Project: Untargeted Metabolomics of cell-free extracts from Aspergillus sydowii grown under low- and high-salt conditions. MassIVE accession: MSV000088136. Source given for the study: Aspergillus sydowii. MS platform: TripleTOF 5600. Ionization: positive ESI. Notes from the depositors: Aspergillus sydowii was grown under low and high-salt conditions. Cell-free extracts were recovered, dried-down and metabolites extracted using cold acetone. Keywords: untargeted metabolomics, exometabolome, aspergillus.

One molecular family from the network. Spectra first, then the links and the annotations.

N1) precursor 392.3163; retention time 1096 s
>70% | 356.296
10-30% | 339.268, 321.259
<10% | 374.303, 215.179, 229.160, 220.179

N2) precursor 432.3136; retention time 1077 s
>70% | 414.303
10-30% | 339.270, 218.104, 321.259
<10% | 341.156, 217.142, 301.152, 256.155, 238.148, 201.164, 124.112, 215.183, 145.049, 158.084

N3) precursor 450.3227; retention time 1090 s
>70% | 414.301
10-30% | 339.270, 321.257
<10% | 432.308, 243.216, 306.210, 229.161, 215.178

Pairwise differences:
N3 - N1: 58.006 (+C2H2O2)
N3 - N2: 18.009 (+H2O)

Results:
N3: [M+H]+ of C26H43NO5: Glycoursodeoxycholic acid, CC(CCC(=O)NCC(=O)O)C1CCC2C3C(O)CC4CC(O)CCC4(C)C3CCC12C, or an isomer much like it. Class: Steroids and steroid derivatives.
N1: Ion formula C24H42NO3+; adduct and structure open. Class: Steroids and steroid derivatives.
N2: Ion formula C26H42NO4+; adduct and structure open.
